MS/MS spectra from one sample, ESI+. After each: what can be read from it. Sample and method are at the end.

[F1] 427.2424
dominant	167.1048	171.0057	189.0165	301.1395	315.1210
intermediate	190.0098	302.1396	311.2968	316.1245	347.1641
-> Likely formula C24H36O5 ([M+Na]+, ion C24H36NaO5+). Retention 597 s.
Assigned peaks: m/z 167.1048 C8H16NaO2+ | m/z 189.0165 C8H6NaO4+ | m/z 301.1395 C16H22NaO4+ | m/z 315.1210 C16H20NaO5+
Chance of each structure for C24H36O5 [M+Na]+: CCCCC(CC)COC(=O)c1ccccc1C(=O)OCC(CC)CCC(C)=O (in silico) 8% | 2-O-octanoyl 1-O-octyl benzene-1,2-dicarboxylate, CCCCCCCCOC(=O)c1ccccc1C(=O)OC(=O)CCCCCCC 5% | none of these 87%

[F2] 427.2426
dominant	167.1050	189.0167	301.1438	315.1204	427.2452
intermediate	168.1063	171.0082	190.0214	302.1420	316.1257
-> Likely formula C24H36O5 ([M+Na]+, ion C24H36NaO5+). Likely class: Benzene and substituted derivatives. Retention 598 s.
Assigned peaks: m/z 167.1050 C8H16NaO2+ | m/z 189.0167 C8H6NaO4+ | m/z 301.1438 C18H21O4+ | m/z 315.1204 C16H20NaO5+ | m/z 427.2452 precursor
Chance of each structure for C24H36O5 [M+Na]+: CCCCC(CC)COC(=O)c1ccccc1C(=O)OCC(CC)CCC(C)=O (in silico) 8% | 2-O-octanoyl 1-O-octyl benzene-1,2-dicarboxylate, CCCCCCCCOC(=O)c1ccccc1C(=O)OC(=O)CCCCCCC 5% | none of these 87%

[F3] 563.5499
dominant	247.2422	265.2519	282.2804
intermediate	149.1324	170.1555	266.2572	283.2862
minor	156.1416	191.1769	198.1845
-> The ion is C36H71N2O2+. Likely class: Fatty Acyls. Retention 603 s.
Assigned peaks: m/z 149.1324 C11H17+ | m/z 198.1845 C12H24NO+ | m/z 247.2422 C18H31+ | m/z 265.2519 C18H33O+ | m/z 282.2804 C18H36NO+

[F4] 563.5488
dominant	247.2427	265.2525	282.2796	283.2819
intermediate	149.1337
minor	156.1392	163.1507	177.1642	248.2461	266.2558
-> The ion is C36H71N2O2+. Likely class: Fatty Acyls. Retention 604 s.
Assigned peaks: m/z 247.2427 C18H31+ | m/z 265.2525 C18H33O+ | m/z 282.2796 C18H36NO+

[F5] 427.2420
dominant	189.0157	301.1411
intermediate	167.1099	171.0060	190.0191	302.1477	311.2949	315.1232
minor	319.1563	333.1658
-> Likely formula C24H36O5 ([M+Na]+, ion C24H36NaO5+). Likely class: Benzene and substituted derivatives. Retention 614 s.
Assigned peaks: m/z 189.0157 C8H6NaO4+ | m/z 302.1477 C16H23NaO4+• | m/z 333.1658 C17H26NaO5+ (loss of C7H10)
Chance of each structure for C24H36O5 [M+Na]+: 2-O-octanoyl 1-O-octyl benzene-1,2-dicarboxylate, CCCCCCCCOC(=O)c1ccccc1C(=O)OC(=O)CCCCCCC 49% | CCCCC(CC)COC(=O)c1ccccc1C(=O)OC(=O)C(CC)CCCC (in silico) 3% | none of these 48%

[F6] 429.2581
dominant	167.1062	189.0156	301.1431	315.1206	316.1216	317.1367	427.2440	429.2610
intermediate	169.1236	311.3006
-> Likely formula C24H38O5 ([M+Na]+, ion C24H38NaO5+). Retention 624 s.
Assigned peaks: m/z 167.1062 C10H15O2+ | m/z 189.0156 C8H6NaO4+ | m/z 315.1206 C16H20NaO5+ | m/z 317.1367 C16H22NaO5+ | m/z 429.2610 precursor

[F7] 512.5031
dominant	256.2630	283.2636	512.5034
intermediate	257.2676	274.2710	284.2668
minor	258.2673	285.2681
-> The ion is C32H66NO3+. Retention 645 s.
Assigned peaks: m/z 256.2630 C16H34NO+ | m/z 283.2636 C18H35O2+ | m/z 512.5034 precursor

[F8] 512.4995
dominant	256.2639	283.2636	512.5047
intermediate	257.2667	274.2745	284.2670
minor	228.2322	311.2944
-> The ion is C32H66NO3+. Likely class: Fatty Acyls. Retention 646 s.
Assigned peaks: m/z 256.2639 C16H34NO+ | m/z 274.2745 C16H36NO2+ | m/z 283.2636 C18H35O2+ | m/z 512.5047 precursor

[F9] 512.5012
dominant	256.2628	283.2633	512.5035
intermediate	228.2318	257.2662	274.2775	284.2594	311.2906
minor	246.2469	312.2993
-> The ion is C32H66NO3+. Retention 648 s.
Assigned peaks: m/z 228.2318 C14H30NO+ | m/z 256.2628 C16H34NO+ | m/z 283.2633 C18H35O2+ | m/z 284.2594 C17H34NO2+ | m/z 512.5035 precursor

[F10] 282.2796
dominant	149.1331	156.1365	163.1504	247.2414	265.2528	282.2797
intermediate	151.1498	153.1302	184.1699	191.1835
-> The ion is C18H36NO+. Retention 665 s.
Assigned peaks: m/z 149.1331 C11H17+ | m/z 184.1699 C11H22NO+ (loss of C7H14) | m/z 247.2414 C18H31+ (loss of H2O + NH3) | m/z 265.2528 C18H33O+ (loss of NH3) | m/z 282.2797 precursor

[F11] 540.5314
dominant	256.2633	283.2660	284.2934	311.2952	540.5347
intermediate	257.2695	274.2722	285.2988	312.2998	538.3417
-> The ion is C34H70NO3+. Retention 669 s.
Assigned peaks: m/z 256.2633 C16H34NO+ | m/z 274.2722 C16H36NO2+ | m/z 284.2934 C18H38NO+ | m/z 311.2952 C20H39O2+ | m/z 540.5347 precursor

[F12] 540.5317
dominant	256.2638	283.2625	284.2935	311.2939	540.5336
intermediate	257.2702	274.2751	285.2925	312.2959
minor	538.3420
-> The ion is C34H70NO3+. Retention 670 s.
Assigned peaks: m/z 256.2638 C16H34NO+ | m/z 274.2751 C16H36NO2+ | m/z 283.2625 C18H35O2+ | m/z 284.2935 C18H38NO+ | m/z 311.2939 C20H39O2+ | m/z 540.5336 precursor

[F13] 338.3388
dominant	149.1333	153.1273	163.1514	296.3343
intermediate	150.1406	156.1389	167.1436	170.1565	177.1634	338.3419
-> Likely formula C22H43NO ([M+H]+, ion C22H44NO+). Retention 704 s.
Assigned peaks: m/z 149.1333 C11H17+ | m/z 153.1273 C10H17O+ | m/z 156.1389 C9H18NO+ | m/z 167.1436 C11H19O+ | m/z 177.1634 C13H21+ | m/z 338.3419 precursor

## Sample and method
Sample origin: Pseudomonas psychrophila
Sample: strain: JB418; method: Bruker compact qTOF, 90% methanol; medium: 10% cheese curd agar; extract: acetonitrile
Dataset: 20200311 Pseudomonas psychrophila sp JB418 MS2
